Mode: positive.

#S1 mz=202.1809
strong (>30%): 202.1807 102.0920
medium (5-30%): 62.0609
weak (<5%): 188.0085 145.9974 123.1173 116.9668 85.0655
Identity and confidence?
4-Hydroxy-1-(2-hydroxyethyl)-2,2,6,6-tetramethylpiperidine, C11H23NO2, [M+H]+, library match (level 2). SMILES CC1(C)CC(O)CC(C)(C)N1CCO. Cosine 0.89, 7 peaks. Retention time: 68 s.

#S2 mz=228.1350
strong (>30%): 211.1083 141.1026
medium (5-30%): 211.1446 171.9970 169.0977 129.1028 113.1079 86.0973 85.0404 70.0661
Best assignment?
Ion C10H18N3O3+, likely [M+H]+ of C10H17N3O3; structure open. Retention time: 69 s.
Structure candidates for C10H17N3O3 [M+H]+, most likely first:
  0.39 Cordycedipeptide A, CCC(C)C1NC(=O)C(CC(N)=O)NC1=O
  0.20 CC(C)CC1NC(=O)C(CC(N)=O)NC1=O
  0.41 other

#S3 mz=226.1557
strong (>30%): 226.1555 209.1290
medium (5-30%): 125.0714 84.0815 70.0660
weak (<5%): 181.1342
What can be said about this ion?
Fragments: 209.1290 C11H17N2O2+, 125.0714 C6H9N2O+. Ion C11H20N3O2+, likely [M+H]+ of C11H19N3O2; structure open. Retention time: 70 s.
Structure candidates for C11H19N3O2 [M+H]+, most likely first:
  0.30 NCCCCC1NC(=O)C2CCCN2C1=O
  0.70 other

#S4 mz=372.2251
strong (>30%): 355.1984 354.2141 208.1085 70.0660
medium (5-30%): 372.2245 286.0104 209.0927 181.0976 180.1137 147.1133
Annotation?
Ion C16H30N5O5+, likely [M+H]+ of C16H29N5O5; structure open. Retention time: 72 s.
Structure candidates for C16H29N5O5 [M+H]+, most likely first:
  0.24 Gln-Pro-Lys, NCCCCC(NC(=O)C1CCCN1C(=O)C(N)CCC(N)=O)C(=O)O
  0.76 other

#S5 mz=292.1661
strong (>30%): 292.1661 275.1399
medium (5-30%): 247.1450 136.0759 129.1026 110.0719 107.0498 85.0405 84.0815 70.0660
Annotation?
Peaks explained: 275.1399 C15H19N2O3+, 136.0759 C8H10NO+, 129.1026 C6H13N2O+, 107.0498 C7H7O+, 85.0405 C3H5N2O+, 84.0815 C5H10N+. Ion formula C15H22N3O3+; adduct and structure open. Retention time: 79 s.

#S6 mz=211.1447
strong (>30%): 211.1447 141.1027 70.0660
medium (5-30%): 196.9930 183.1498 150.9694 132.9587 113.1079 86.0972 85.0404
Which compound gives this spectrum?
Ion C11H19N2O2+, likely [M+H]+ of C11H18N2O2; structure open. Retention time: 81 s.
Structure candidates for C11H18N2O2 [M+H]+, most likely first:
  0.26 Cyclo(proline-leucine), CC(C)CC1NC(=O)C2CCCN2C1=O
  0.74 other

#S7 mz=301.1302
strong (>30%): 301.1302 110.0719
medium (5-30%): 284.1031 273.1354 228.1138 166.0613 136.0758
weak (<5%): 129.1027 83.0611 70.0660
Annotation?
Ion formula C15H17N4O3+; adduct and structure open. Retention time: 81 s.
Structure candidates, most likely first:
  0.24 YH dipeptide, NC(Cc1ccc(O)cc1)C(=O)NC(Cc1cnc[nH]1)C(=O)O as [M+H-H2O]+
  0.05 histidyltyrosine, NC(Cc1cnc[nH]1)C(=O)NC(Cc1ccc(O)cc1)C(=O)O as [M+H-H2O]+
  0.03 O=C1NC(Cc2cnc[nH]2)C(=O)NC1Cc1ccc(O)cc1 as [M+H]+ (in silico)
  0.68 other

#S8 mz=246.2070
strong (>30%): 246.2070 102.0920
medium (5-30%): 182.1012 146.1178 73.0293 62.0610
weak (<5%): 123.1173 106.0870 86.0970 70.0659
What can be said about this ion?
Ion formula C13H28NO3+; adduct and structure open. Retention time: 82 s.

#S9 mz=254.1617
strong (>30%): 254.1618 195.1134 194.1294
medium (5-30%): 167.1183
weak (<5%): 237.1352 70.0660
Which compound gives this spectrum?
Fragments: 237.1352 C11H17N4O2+, 195.1134 C10H15N2O2+, 194.1294 C10H16N3O+, 167.1183 C9H15N2O+. Ion formula C11H20N5O2+; adduct and structure open. Likely class: Carboxylic acids and derivatives. Retention time: 84 s.

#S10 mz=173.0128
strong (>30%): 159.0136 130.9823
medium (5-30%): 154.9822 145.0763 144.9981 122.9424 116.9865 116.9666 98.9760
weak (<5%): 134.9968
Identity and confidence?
Unassigned. Retention time: 86 s.

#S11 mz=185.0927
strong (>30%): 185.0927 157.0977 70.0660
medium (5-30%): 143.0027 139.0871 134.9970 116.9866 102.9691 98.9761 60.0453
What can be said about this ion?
Ion C8H13N2O3+, likely [M+H]+ of C8H12N2O3; structure open. Likely class: Carboxylic acids and derivatives. Retention time: 92 s.
Structure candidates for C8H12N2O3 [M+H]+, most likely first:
  0.34 O=C1NC(CO)C(=O)N2CCCC12
  0.66 other

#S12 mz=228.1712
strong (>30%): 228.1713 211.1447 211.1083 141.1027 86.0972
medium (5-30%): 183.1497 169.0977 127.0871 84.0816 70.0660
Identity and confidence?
Ion formula C11H22N3O2+; adduct and structure open. Retention time: 96 s.

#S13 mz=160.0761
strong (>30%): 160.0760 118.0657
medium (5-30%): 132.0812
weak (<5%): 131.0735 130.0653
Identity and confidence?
[M+H]+, C10H9NO, O=CCc1c[nH]c2ccccc12, Indole-3-acetaldehyde [level 2]. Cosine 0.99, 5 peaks. Retention time: 104 s.

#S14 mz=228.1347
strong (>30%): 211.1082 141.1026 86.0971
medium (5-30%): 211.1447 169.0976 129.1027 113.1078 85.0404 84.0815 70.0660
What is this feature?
Ion C10H18N3O3+, likely [M+H]+ of C10H17N3O3; structure open. Retention time: 116 s.
Structure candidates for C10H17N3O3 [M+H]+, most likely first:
  0.39 Cordycedipeptide A, CCC(C)C1NC(=O)C(CC(N)=O)NC1=O
  0.20 CC(C)CC1NC(=O)C(CC(N)=O)NC1=O
  0.41 other

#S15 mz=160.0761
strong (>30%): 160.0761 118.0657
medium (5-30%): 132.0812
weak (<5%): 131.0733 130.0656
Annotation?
Main product ions: 132.0812 C9H10N+, 130.0656 C9H8N+, 118.0657 C8H8N+. Ion C10H10NO+, likely [M+H]+ of C10H9NO; structure open. Retention time: 124 s.
Structure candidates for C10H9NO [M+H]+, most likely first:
  0.48 Indole-3-acetaldehyde, O=CCc1c[nH]c2ccccc12
  0.52 other

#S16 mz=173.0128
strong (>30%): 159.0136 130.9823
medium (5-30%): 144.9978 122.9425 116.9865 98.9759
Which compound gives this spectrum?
Unknown. Retention time: 126 s.

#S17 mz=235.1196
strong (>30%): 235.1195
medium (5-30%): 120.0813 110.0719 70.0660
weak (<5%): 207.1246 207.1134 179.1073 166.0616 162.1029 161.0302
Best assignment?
Neutral losses: CO (carbon monoxide) to 207.1246. Diagnostic: 110.0719 histidine immonium, 70.0660 pyrrolinium (proline/pyrrolidine immonium). Formula C11H14N4O2, ion [M+H]+. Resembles Cyclo(his-pro) (O=C1NC(Cc2cnc[nH]2)C(=O)N2CCCC12) but not peak for peak; possibly an isomer. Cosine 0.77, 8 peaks. Retention time: 167 s.

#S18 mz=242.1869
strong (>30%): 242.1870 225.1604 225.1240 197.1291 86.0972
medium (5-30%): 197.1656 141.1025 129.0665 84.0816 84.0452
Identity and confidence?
Fragment formulas: 225.1604 C12H21N2O2+, 197.1656 C11H21N2O+, 197.1291 C10H17N2O2+, 141.1025 C7H13N2O+, 86.0972 C5H12N+, 84.0452 C4H6NO+. Ion formula C12H24N3O2+; adduct and structure open. Retention time: 167 s.
Structure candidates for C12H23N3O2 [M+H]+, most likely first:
  0.19 3-(4-aminobutyl)-6-(2-methylpropyl)piperazine-2,5-dione, CC(C)CC1NC(=O)C(CCCCN)NC1=O
  0.04 3-(4-aminobutyl)-6-[(2S)-butan-2-yl]piperazine-2,5-dione, CCC(C)C1NC(=O)C(CCCCN)NC1=O (in silico)
  0.77 other

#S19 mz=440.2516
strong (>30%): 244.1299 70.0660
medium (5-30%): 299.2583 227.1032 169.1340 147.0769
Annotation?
Main product ions: 244.1299 C10H18N3O4+, 169.1340 C9H17N2O+, 147.0769 C5H11N2O3+, 70.0660 C4H8N+. Ion C20H34N5O6+, likely [M+H]+ of C20H33N5O6; structure open. Retention time: 175 s.
Structure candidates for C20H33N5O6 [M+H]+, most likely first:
  0.22 CC(C)C(NC(=O)C1CCCN1)C(=O)N1CCCC1C(=O)NC(CCC(N)=O)C(=O)O (in silico)
  0.78 other

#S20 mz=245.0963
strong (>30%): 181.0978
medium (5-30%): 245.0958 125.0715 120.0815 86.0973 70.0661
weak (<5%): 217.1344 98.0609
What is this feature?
Ion C10H17N2O3S+, likely [M+H]+ of C10H16N2O3S; structure open. Likely class: Carboxylic acids and derivatives. Retention time: 176 s.
Structure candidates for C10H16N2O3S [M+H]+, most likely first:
  0.35 Cyclo(L-Pro-OMet), C[S+]([O-])CCC1NC(=O)C2CCCN2C1=O
  0.65 other

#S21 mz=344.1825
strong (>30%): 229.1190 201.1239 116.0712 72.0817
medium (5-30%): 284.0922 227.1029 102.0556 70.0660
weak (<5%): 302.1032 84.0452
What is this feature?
Fragment formulas: 201.1239 C9H17N2O3+, 116.0712 C5H10NO2+, 72.0817 C4H10N+. Ion C15H26N3O6+, likely [M+H]+ of C15H25N3O6; structure open. Retention time: 181 s.
Structure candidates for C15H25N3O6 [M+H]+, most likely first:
  0.38 Val-Glu-Pro, CC(C)C(N)C(=O)NC(CCC(=O)O)C(=O)N1CCCC1C(=O)O
  0.11 Glu-Val-Pro, CC(C)C(NC(=O)C(N)CCC(=O)O)C(=O)N1CCCC1C(=O)O
  0.51 other

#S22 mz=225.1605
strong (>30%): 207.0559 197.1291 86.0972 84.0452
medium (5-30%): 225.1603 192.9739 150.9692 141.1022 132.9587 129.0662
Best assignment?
Ion formula C12H21N2O2+; adduct and structure open. Retention time: 183 s.

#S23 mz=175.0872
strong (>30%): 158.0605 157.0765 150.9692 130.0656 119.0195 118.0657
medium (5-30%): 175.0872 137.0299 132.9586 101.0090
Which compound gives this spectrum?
Ion formula C10H11N2O+; adduct and structure open. Possibly formed in the source. Retention time: 189 s.

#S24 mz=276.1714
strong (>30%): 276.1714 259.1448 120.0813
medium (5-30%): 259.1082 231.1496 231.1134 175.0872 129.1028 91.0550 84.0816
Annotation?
Ion formula probably C15H22N3O2+. Retention time: 193 s.
Structure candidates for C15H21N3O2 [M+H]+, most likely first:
  0.38 3-(4-aminobutyl)-6-benzylpiperazine-2,5-dione, NCCCCC1NC(=O)C(Cc2ccccc2)NC1=O
  0.62 other

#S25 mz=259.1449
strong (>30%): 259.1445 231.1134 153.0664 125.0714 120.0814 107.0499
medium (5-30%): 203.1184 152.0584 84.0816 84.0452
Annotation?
Ion formula C15H19N2O2+; adduct and structure open. Retention time: 198 s.

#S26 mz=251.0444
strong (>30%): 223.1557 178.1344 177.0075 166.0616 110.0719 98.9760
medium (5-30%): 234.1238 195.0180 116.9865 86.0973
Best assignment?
Unknown. Retention time: 201 s.

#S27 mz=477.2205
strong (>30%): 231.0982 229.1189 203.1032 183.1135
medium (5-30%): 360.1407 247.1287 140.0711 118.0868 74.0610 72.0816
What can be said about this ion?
Main product ions: 231.0982 C9H15N2O5+, 229.1189 C10H17N2O4+, 203.1032 C8H15N2O4+, 183.1135 C9H15N2O2+. Ion C19H33N4O10+, likely [M+H]+ of C19H32N4O10; structure open. Retention time: 205 s.
Structure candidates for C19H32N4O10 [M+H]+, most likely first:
  0.16 CC(C)C(NC(=O)C(CCC(=O)O)NC(=O)C(CCC(=O)O)NC(=O)C(N)C(C)O)C(=O)O (in silico)
  0.84 other

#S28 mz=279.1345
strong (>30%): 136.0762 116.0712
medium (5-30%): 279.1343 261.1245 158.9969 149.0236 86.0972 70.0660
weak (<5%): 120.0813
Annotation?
Neutral formula C14H18N2O4 ([M+H]+); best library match tyrosyl-proline, SMILES c1cc(CC(N)C(=O)N2CCCC2C(=O)O)ccc1O. Retention time: 205 s.

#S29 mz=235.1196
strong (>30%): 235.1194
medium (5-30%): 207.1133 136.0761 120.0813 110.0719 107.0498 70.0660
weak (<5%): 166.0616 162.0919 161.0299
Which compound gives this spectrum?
Ion formula C11H15N4O2+; adduct and structure open. Retention time: 207 s.

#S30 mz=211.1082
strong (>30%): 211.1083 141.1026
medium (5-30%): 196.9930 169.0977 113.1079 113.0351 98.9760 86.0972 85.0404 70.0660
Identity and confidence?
Ion formula C10H15N2O3+; adduct and structure open. Retention time: 209 s.

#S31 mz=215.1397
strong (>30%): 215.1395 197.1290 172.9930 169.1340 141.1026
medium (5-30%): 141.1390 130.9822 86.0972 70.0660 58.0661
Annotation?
Ion C10H19N2O3+, likely [M+H]+ of C10H18N2O3; structure open. Retention time: 210 s.
Structure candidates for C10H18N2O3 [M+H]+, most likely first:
  0.13 CC(C)CC1NC(=O)C(C(C)O)NC1=O
  0.07 3-butan-2-yl-6-(1-hydroxyethyl)piperazine-2,5-dione, CCC(C)C1NC(=O)C(C(C)O)NC1=O (in silico)
  0.03 CC(C)CC1NC(C(C)C(=O)O)NC1=O
  0.77 other

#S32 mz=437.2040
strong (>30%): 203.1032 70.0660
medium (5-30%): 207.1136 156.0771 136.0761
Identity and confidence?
Main product ions: 203.1032 C8H15N2O4+, 136.0761 C8H10NO+, 70.0660 C4H8N+. Ion C20H29N4O7+, likely [M+H]+ of C20H28N4O7; structure open. Likely class: Polypeptides. Retention time: 213 s.
Structure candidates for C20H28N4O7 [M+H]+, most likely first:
  0.10 CC(NC(=O)C(N)Cc1ccc(O)cc1)C(=O)N1CCCC1C(=O)NC(CO)C(=O)O (in silico)
  0.06 CC(N)C(=O)NC(Cc1ccc(O)cc1)C(=O)N1CCCC1C(=O)NC(CO)C(=O)O (in silico)
  0.84 other

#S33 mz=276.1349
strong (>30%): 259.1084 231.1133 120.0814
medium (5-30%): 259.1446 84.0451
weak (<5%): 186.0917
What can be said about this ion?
Assigned ions: 259.1084 C14H15N2O3+, 231.1133 C13H15N2O2+, 120.0814 C8H10N+. Ion formula C14H18N3O3+; adduct and structure open. Likely class: Carboxylic acids and derivatives. Retention time: 214 s.
Structure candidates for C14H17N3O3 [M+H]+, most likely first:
  0.30 Cyclo(S-Phe-S-Gln), NC(=O)CCC1NC(=O)C(Cc2ccccc2)NC1=O
  0.70 other

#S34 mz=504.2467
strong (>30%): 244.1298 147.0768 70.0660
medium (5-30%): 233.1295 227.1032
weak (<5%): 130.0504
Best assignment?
Ion formula C24H34N5O7+; adduct and structure open. Likely class: Polypeptides. Retention time: 215 s.

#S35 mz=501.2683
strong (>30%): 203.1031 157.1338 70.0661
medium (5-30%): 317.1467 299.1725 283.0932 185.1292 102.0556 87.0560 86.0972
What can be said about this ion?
Fragment formulas: 299.1725 C13H23N4O4+, 203.1031 C8H15N2O4+, 157.1338 C8H17N2O+, 70.0661 C4H8N+. Ion C21H37N6O8+, likely [M+H]+ of C21H36N6O8; structure open. Retention time: 216 s.
Structure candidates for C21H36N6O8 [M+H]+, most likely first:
  0.16 CC(C)CC(NC(=O)C(C)N)C(=O)NC(CC(N)=O)C(=O)N1CCCC1C(=O)NC(CO)C(=O)O (in silico)
  0.03 CC(C)CC(NC(=O)C(C)N)C(=O)NC(CC(N)=O)C(=O)NC(CO)C(=O)N1CCCC1C(=O)O
  0.81 other

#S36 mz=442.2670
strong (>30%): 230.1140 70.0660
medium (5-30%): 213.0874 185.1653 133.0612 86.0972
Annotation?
Ion C20H36N5O6+, likely [M+H]+ of C20H35N5O6; structure open. Retention time: 219 s.
Structure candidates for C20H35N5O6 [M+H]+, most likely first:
  0.07 CC(C)CC(N)C(=O)NC(C(=O)N1CCCC1C(=O)NC(CC(N)=O)C(=O)O)C(C)C (in silico)
  0.04 CCC(C)C(N)C(=O)NC(C(=O)N1CCCC1C(=O)NC(CC(N)=O)C(=O)O)C(C)C (in silico)
  0.89 other

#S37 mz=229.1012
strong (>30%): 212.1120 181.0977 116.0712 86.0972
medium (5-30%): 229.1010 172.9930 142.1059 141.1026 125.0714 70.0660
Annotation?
Assigned ions: 181.0977 C9H13N2O2+, 141.1026 C7H13N2O+, 125.0714 C6H9N2O+, 116.0712 C5H10NO2+, 86.0972 C5H12N+, 70.0660 C4H8N+. Ion C10H17N2O2S+, likely [M+H]+ of C10H16N2O2S; structure open. Retention time: 220 s.
Structure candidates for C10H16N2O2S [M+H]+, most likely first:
  0.30 cyclo(methionylpropyl), CSCCC1NC(=O)C2CCCN2C1=O
  0.70 other

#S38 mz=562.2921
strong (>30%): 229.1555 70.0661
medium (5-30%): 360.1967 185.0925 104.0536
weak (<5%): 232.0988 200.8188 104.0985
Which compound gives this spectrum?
Fragments: 360.1967 C16H30N3O4S+, 229.1555 C11H21N2O3+, 185.0925 C8H13N2O3+, 70.0661 C4H8N+. Ion C24H44N5O8S+, likely [M+H]+ of C24H43N5O8S; structure open. Retention time: 223 s.
Structure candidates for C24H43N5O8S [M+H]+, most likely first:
  0.07 CSCCC(NC(=O)C(NC(=O)C(N)C(C)O)C(C)O)C(=O)N1CCCC1C(=O)NC(CC(C)C)C(=O)O (in silico)
  0.05 CCC(C)C(NC(=O)C1CCCN1C(=O)C(CCSC)NC(=O)C(NC(=O)C(N)C(C)O)C(C)O)C(=O)O (in silico)
  0.88 other

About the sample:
Organism: Pseudomonas putida
MS platform: Q Exactive
Preparation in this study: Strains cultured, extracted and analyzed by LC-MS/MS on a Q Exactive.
Strain: 16YSM-E48
Dataset: Tiny Earth JGI strains Batch 1
Keywords: Tiny Earth, JGI, Antibiotic Discovery
